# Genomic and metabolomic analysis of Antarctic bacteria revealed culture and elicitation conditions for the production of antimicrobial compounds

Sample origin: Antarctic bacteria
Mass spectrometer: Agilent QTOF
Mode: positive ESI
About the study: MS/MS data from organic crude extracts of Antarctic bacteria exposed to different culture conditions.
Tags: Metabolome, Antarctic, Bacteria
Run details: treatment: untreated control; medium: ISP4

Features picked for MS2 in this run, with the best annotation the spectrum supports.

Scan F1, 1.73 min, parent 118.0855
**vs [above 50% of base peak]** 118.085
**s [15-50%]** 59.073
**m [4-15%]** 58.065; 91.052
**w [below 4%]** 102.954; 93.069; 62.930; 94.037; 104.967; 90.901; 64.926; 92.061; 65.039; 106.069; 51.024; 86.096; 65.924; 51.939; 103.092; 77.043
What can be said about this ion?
Ion formula C5H12NO2+; adduct and structure open. (p = 0.98).
Peak formulas, by exact mass: 118.085 C5H12NO2+ (precursor); 65.039 C5H5+ (2 H2O + NH3 lost); 58.065 C3H8N+ (C2H4O2 lost); 51.024 C4H3+ (CH9NO2 lost)

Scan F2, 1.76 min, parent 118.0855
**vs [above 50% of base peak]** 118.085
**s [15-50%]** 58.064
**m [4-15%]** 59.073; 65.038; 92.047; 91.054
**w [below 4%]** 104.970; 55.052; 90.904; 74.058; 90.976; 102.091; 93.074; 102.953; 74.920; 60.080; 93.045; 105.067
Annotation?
Ion formula C5H12NO2+; adduct and structure open. (p = 0.99).
Peak formulas, by exact mass: 118.085 C5H12NO2+ (precursor); 74.058 C3H8NO+ (C2H4O lost); 65.038 C5H5+ (2 H2O + NH3 lost); 60.080 C3H10N+ (C2H2O2 lost); 58.064 C3H8N+ (C2H4O2 lost)

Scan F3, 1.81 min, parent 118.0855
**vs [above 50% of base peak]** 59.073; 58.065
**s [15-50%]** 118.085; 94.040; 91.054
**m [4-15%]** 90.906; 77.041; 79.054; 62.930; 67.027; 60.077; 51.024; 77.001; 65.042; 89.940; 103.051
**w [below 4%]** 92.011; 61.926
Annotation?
Ion formula C5H12NO2+; adduct and structure open. Likely class: Carboxylic acids and derivatives. (p = 0.96).
Peak formulas, by exact mass: 118.085 C5H12NO2+ (precursor); 58.065 C3H8N+ (C2H4O2 lost)

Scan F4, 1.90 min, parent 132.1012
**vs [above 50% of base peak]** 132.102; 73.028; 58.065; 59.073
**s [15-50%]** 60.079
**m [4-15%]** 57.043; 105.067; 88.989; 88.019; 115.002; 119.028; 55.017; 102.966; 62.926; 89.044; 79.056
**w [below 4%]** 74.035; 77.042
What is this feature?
Ion formula C6H14NO2+; adduct and structure open. Likely class: Organonitrogen compounds. (p = 1.00).
Peak formulas, by exact mass: 132.102 C6H14NO2+ (precursor); 73.028 C3H5O2+ (C3H9N lost); 58.065 C3H8N+ (C3H6O2 lost); 55.017 C3H3O+ (C3H11NO lost)
Structure candidates for C6H13NO2 [M+H]+, most likely first: Beta-alanine betaine, C[N+](C)(C)CCC(=O)[O-] (0.43); other (0.57)

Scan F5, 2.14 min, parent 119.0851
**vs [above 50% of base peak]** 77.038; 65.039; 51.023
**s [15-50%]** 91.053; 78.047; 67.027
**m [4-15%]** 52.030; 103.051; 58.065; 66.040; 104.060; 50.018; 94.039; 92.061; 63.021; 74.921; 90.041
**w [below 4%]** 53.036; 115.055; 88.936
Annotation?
Ion formula C9H11+; adduct and structure open. (p = 0.99).
Peak formulas, by exact mass: 91.053 C7H7+ (C2H4 lost); 77.038 C6H5+ (C3H6 lost); 65.039 C5H5+ (C4H6 lost); 63.021 C5H3+ (C4H8 lost); 51.023 C4H3+ (C5H8 lost)

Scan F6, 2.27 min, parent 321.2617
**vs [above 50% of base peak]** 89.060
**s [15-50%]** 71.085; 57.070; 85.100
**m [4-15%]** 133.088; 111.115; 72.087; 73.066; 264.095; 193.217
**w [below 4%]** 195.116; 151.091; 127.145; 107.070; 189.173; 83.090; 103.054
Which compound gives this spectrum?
Ion C17H37O5+, likely [M+H]+ of C17H36O5; structure open. Likely class: Organooxygen compounds. (p = 0.96).
Peak formulas, by exact mass: 85.100 C6H13+; 73.066 C4H9O+; 71.085 C5H11+; 57.070 C4H9+
Structure candidates for C17H36O5 [M+H]+, most likely first: 2-[2-[2-(2-nonoxyethoxy)ethoxy]ethoxy]ethanol, CCCCCCCCCOCCOCCOCCOCCO (0.30); 2-[2-[2-[2-(7-methyloctoxy)ethoxy]ethoxy]ethoxy]ethanol, CC(C)CCCCCCOCCOCCOCCOCCO (0.04); other (0.66)

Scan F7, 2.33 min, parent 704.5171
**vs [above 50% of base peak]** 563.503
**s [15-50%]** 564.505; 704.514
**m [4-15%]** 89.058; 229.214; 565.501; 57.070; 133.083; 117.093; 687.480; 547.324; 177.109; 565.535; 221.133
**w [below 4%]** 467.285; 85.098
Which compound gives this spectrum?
Level 3: PE 33:1 | C38H74NO8P | [M+H]+.
Peak formulas, by exact mass: 704.514 C38H75NO8P+ (precursor); 563.503 C36H67O4+; 229.214 C14H29O2+; 221.133 C17H17+; 57.070 C4H9+

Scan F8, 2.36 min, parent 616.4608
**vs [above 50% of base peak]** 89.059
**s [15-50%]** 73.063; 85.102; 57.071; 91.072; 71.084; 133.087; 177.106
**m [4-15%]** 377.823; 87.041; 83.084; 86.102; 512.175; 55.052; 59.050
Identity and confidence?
Ion C30H66NO11+, likely [M+NH4]+ of C30H62O11; structure open. Likely class: Organooxygen compounds. (p = 0.94).
Peak formulas, by exact mass: 133.087 C6H13O3+; 89.059 C4H9O2+; 85.102 C6H13+; 83.084 C6H11+; 73.063 C4H9O+; 71.084 C5H11+; 59.050 C3H7O+; 57.071 C4H9+; 55.052 C4H7+
Structure candidates for C30H62O11 [M+NH4]+, most likely first: CCCCCCCCCCOCCOCCOCCOCCOCCOCCOCCOCCOCCOCCO (0.46); other (0.54)
